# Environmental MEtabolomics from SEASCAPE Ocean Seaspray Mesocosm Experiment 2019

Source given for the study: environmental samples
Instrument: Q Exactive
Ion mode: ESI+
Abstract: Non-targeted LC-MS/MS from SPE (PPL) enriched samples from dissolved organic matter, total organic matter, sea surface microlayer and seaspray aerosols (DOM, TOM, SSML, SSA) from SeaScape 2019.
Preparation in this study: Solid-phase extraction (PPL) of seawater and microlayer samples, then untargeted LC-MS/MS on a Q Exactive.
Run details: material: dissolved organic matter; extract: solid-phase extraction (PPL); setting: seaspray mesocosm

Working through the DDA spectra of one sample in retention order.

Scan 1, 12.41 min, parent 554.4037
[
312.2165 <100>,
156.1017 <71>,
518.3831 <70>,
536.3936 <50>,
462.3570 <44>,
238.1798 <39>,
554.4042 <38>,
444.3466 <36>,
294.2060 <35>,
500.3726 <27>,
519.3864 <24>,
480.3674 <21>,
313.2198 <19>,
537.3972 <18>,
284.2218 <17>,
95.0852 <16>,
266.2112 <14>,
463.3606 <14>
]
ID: Fragment formulas: 536.3936 C31H54NO6+, 518.3831 C31H52NO5+, 462.3570 C28H48NO4+, 312.2165 C17H30NO4+, 238.1798 C14H24NO2+, 156.1017 C8H14NO2+. Composition C31H56NO7+; not identified further.

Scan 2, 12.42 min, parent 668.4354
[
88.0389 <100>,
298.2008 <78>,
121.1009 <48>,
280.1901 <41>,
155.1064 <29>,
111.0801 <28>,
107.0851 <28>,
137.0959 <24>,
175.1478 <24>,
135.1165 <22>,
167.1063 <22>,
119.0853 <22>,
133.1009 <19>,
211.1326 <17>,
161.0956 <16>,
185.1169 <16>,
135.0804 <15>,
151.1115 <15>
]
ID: Assigned ions: 298.2008 C16H28NO4+, 88.0389 C3H6NO2+. Best ion formula, uncertain: C36H62NO10+.

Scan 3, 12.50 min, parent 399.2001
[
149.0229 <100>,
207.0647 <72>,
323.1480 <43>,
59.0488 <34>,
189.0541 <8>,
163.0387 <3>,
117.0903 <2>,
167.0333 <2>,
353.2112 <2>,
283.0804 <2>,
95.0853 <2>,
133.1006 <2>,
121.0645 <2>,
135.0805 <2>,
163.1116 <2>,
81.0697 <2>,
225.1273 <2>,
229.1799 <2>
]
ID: Peaks explained: 207.0647 C11H11O4+, 149.0229 C8H5O3+. Likely formula C20H30O8 ([M+H]+, ion C20H31O8+). Likely class: Benzene and substituted derivatives.
Structure candidates for C20H30O8 [M+H]+, most likely first: 0.21 bis[2-(2-hydroxypropoxy)propyl] benzene-1,4-dicarboxylate, CC(O)COC(C)COC(=O)c1ccc(C(=O)OCC(C)OCC(C)O)cc1; 0.08 CC(O)COCC(C)OC(=O)c1ccc(C(=O)OC(C)COCC(C)O)cc1; 0.06 bis[3-(3-hydroxypropoxy)propyl] benzene-1,4-dicarboxylate, O=C(OCCCOCCCO)c1ccc(C(=O)OCCCOCCCO)cc1; 0.05 bis[3-(3-hydroxypropoxy)propyl] benzene-1,3-dicarboxylate, O=C(OCCCOCCCO)c1cccc(C(=O)OCCCOCCCO)c1; 0.60 something else

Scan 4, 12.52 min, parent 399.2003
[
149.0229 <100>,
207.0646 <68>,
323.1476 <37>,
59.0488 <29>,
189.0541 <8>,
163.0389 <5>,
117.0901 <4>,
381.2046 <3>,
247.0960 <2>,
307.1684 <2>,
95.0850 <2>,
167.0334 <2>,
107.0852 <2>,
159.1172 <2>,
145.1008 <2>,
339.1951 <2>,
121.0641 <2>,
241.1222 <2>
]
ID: Fragment formulas: 323.1476 C17H23O6+, 207.0646 C11H11O4+, 149.0229 C8H5O3+, 59.0488 C3H7O+. Likely formula C20H30O8 ([M+H]+, ion C20H31O8+).
Structure candidates for C20H30O8 [M+H]+, most likely first: 0.21 bis[2-(2-hydroxypropoxy)propyl] benzene-1,4-dicarboxylate, CC(O)COC(C)COC(=O)c1ccc(C(=O)OCC(C)OCC(C)O)cc1; 0.08 CC(O)COCC(C)OC(=O)c1ccc(C(=O)OC(C)COCC(C)O)cc1; 0.06 bis[3-(3-hydroxypropoxy)propyl] benzene-1,4-dicarboxylate, O=C(OCCCOCCCO)c1ccc(C(=O)OCCCOCCCO)cc1; 0.05 bis[3-(3-hydroxypropoxy)propyl] benzene-1,3-dicarboxylate, O=C(OCCCOCCCO)c1cccc(C(=O)OCCCOCCCO)c1; 0.60 something else

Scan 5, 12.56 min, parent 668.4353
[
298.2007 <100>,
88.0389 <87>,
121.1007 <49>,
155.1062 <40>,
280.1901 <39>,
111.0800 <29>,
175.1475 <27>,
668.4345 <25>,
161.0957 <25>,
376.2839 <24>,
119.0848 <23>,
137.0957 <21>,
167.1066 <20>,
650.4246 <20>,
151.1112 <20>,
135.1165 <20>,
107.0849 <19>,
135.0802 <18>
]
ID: Best ion formula, uncertain: C36H62NO10+.

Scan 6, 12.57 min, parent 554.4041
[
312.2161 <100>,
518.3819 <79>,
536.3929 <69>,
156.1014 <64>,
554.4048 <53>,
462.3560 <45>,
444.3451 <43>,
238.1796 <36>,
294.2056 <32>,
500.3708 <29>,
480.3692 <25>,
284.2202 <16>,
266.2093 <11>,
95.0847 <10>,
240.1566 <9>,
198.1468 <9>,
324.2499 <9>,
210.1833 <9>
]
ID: Main product ions: 536.3929 C31H54NO6+, 518.3819 C31H52NO5+, 312.2161 C17H30NO4+, 156.1014 C8H14NO2+. Composition C31H56NO7+; not identified further.

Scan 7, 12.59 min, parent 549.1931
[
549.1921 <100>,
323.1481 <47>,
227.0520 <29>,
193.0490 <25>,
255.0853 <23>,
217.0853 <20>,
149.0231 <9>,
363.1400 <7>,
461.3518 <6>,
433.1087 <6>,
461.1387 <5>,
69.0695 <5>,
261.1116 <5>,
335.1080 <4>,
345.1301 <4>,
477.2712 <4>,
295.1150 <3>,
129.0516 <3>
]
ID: Fragment formulas: 323.1481 C17H23O6+, 255.0853 C12H15O6+, 227.0520 C8H12NaO6+, 193.0490 C10H9O4+. Likely formula C25H34O12 ([M+Na]+, ion C25H34NaO12+).

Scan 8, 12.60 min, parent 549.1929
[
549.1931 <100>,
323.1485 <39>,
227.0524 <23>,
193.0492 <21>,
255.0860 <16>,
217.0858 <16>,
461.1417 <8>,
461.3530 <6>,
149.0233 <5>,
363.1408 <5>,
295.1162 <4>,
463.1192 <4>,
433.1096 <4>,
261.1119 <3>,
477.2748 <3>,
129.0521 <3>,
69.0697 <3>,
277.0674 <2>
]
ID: Fragments: 323.1485 C17H23O6+, 255.0860 C12H15O6+, 227.0524 C8H12NaO6+, 217.0858 C13H13O3+, 193.0492 C10H9O4+, 149.0233 C8H5O3+. Likely formula C25H34O12 ([M+Na]+, ion C25H34NaO12+).

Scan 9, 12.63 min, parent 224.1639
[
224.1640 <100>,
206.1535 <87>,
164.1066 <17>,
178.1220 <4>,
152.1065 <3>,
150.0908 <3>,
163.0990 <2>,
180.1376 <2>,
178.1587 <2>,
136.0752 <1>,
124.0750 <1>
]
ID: Main product ions: 206.1535 C13H20NO+, 178.1220 C11H16NO+, 164.1066 C10H14NO+. Likely formula C13H21NO2 ([M+H]+, ion C13H22NO2+).

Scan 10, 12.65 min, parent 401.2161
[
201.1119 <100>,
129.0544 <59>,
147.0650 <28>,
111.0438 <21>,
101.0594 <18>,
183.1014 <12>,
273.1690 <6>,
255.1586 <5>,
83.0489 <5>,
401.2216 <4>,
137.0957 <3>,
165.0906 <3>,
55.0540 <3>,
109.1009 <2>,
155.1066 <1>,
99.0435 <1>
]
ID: Fragments: 201.1119 C10H17O4+, 147.0650 C6H11O4+, 129.0544 C6H9O3+. Composition C20H33O8+; not identified further.

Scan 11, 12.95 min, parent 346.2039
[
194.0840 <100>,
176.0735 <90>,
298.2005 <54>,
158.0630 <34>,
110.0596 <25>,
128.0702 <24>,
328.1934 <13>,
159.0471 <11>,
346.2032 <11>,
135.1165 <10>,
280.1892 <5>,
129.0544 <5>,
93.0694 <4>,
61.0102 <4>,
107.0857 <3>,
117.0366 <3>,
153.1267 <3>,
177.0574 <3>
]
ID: Fragments: 194.0840 C7H16NO3S+, 176.0735 C7H14NO2S+. Best ion formula, uncertain: C17H32NO4S+.

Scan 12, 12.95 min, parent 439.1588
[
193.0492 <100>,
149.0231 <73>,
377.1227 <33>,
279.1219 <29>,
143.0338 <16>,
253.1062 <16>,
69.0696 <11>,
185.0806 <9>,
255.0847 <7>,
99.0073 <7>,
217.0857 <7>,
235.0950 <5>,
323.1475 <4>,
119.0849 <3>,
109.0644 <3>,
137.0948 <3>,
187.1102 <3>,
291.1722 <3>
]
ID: Fragment formulas: 377.1227 C19H21O8+, 193.0492 C10H9O4+, 149.0231 C8H5O3+. Composition C21H27O10+; not identified further.

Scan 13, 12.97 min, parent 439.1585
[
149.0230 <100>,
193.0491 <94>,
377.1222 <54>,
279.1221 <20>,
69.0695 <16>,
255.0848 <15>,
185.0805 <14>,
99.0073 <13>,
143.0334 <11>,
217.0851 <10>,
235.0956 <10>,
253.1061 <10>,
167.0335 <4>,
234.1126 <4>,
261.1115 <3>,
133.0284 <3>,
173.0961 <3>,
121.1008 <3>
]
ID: Main product ions: 377.1222 C19H21O8+, 279.1221 C15H19O5+, 193.0491 C10H9O4+, 149.0230 C8H5O3+. Composition C21H27O10+; not identified further.

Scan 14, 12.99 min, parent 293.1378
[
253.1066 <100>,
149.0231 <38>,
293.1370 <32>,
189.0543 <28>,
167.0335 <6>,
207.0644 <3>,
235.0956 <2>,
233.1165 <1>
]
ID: Main product ions: 253.1066 C13H17O5+, 189.0543 C11H9O3+, 149.0231 C8H5O3+. Best ion formula, uncertain: C16H21O5+.

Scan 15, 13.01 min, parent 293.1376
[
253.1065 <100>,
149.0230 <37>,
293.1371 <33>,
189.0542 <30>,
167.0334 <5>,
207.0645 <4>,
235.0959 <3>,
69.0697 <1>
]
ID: Fragment formulas: 253.1065 C13H17O5+, 149.0230 C8H5O3+. Best ion formula, uncertain: C16H21O5+.

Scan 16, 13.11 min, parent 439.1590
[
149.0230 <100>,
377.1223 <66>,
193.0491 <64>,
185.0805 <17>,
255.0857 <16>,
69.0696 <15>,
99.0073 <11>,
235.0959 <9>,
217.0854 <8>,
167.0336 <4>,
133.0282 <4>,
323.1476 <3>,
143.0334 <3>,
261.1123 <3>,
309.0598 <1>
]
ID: Main product ions: 377.1223 C19H21O8+, 149.0230 C8H5O3+. Composition C21H27O10+; not identified further.

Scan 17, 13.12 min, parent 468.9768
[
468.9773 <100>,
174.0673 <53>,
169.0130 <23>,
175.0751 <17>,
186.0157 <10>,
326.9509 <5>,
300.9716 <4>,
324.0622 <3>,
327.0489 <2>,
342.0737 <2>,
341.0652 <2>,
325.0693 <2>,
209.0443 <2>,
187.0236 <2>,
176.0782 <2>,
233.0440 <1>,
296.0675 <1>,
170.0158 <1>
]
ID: No annotation.

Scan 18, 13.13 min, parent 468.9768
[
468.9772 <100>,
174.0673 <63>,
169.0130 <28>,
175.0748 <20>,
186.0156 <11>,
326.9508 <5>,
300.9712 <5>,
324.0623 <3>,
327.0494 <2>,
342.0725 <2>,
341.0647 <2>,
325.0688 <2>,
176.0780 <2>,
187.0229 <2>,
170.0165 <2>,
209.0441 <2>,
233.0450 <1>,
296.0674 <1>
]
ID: Unknown.

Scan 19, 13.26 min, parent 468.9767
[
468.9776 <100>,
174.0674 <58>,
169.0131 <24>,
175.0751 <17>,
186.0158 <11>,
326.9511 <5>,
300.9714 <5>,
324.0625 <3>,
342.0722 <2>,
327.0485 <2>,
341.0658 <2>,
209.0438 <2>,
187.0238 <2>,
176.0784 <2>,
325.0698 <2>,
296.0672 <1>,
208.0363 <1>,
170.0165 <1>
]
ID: No annotation.

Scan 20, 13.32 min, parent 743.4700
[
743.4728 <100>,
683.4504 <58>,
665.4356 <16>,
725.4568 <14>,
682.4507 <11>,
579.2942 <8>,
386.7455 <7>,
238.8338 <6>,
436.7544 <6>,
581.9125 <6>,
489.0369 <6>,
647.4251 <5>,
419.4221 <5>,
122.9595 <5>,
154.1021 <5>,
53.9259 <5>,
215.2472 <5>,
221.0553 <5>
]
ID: Unassigned.

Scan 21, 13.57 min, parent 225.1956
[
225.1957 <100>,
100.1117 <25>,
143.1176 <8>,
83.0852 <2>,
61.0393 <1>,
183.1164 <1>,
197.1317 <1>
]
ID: Fragments: 143.1176 C7H15N2O+, 100.1117 C6H14N+. Best structure, with high confidence: Dicyclohexylurea, O=C(NC1CCCCC1)NC1CCCCC1 (C13H24N2O, [M+H]+). Likely class: Organic carbonic acids and derivatives.
Structure candidates for C13H24N2O [M+H]+, most likely first: 0.98 Dicyclohexylurea, O=C(NC1CCCCC1)NC1CCCCC1; 0.02 something else

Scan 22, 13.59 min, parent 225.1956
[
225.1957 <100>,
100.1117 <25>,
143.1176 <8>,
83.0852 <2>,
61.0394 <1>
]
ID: Fragments: 143.1176 C7H15N2O+, 100.1117 C6H14N+, 83.0852 C6H11+. Best structure, with high confidence: Dicyclohexylurea, O=C(NC1CCCCC1)NC1CCCCC1 (C13H24N2O, [M+H]+).
Structure candidates for C13H24N2O [M+H]+, most likely first: 0.98 Dicyclohexylurea, O=C(NC1CCCCC1)NC1CCCCC1; 0.02 something else

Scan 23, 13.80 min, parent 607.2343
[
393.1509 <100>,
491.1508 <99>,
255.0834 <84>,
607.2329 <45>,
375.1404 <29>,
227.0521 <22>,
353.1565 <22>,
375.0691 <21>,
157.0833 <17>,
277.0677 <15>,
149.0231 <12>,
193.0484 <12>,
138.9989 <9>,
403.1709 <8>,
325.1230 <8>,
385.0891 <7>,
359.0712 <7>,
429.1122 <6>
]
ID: Peaks explained: 491.1508 C22H28NaO11+, 393.1509 C18H26NaO8+. Likely formula C28H40O13 ([M+Na]+, ion C28H40NaO13+).

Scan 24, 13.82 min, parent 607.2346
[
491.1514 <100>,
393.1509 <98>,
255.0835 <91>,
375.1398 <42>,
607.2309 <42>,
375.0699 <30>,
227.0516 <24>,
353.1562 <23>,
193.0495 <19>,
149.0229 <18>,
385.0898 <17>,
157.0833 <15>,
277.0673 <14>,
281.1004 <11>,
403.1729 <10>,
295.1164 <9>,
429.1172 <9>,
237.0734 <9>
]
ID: Fragment formulas: 491.1514 C22H28NaO11+, 393.1509 C18H26NaO8+, 375.1398 C18H24NaO7+, 255.0835 C10H16NaO6+. Likely formula C28H40O13 ([M+Na]+, ion C28H40NaO13+).

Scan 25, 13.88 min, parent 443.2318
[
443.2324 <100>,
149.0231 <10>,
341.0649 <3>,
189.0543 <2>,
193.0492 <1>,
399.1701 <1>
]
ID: Main product ions: 189.0543 C11H9O3+, 149.0231 C8H5O3+. Composition C28H31N2O3+; not identified further. Likely class: Benzopyrans.

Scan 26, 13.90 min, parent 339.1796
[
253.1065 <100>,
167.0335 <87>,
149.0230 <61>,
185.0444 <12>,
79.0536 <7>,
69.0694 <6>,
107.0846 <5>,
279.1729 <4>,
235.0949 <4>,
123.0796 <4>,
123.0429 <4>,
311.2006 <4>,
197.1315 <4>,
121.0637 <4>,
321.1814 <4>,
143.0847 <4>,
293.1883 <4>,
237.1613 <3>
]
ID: Peaks explained: 253.1065 C13H17O5+, 185.0444 C8H9O5+, 167.0335 C8H7O4+, 149.0230 C8H5O3+, 79.0536 C6H7+, 69.0694 C5H9+. Likely formula C18H26O6 ([M+H]+, ion C18H27O6+).
Structure candidates for C18H26O6 [M+H]+, most likely first: 0.29 bis(3-hydroxy-2,2-dimethylpropyl) benzene-1,4-dicarboxylate, CC(C)(CO)COC(=O)c1ccc(C(=O)OCC(C)(C)CO)cc1; 0.19 bis(5-hydroxypentyl) benzene-1,4-dicarboxylate, O=C(OCCCCCO)c1ccc(C(=O)OCCCCCO)cc1; 0.52 something else

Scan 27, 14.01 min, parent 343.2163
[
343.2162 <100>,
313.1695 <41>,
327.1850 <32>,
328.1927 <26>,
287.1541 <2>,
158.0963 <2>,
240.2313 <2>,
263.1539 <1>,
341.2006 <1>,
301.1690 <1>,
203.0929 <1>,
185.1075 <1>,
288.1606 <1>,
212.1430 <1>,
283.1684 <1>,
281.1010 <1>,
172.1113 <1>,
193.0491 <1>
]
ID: Fragments: 327.1850 C23H23N2+, 313.1695 C22H21N2+, 287.1541 C20H19N2+. Composition C24H27N2+; not identified further.

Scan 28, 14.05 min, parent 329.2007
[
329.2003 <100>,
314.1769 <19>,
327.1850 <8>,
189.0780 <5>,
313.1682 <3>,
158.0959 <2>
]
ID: Peaks explained: 313.1682 C22H21N2+, 158.0959 C11H12N+. Best ion formula, uncertain: C23H25N2+.

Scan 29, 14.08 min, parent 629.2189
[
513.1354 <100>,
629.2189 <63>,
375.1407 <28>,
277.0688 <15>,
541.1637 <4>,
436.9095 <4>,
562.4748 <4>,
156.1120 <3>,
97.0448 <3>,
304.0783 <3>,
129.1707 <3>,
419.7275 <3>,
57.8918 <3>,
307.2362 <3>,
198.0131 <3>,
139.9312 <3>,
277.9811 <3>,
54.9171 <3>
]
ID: Fragment formulas: 513.1354 C24H26NaO11+, 375.1407 C18H24NaO7+, 277.0688 C14H13O6+. Likely formula C30H38O13 ([M+Na]+, ion C30H38NaO13+).
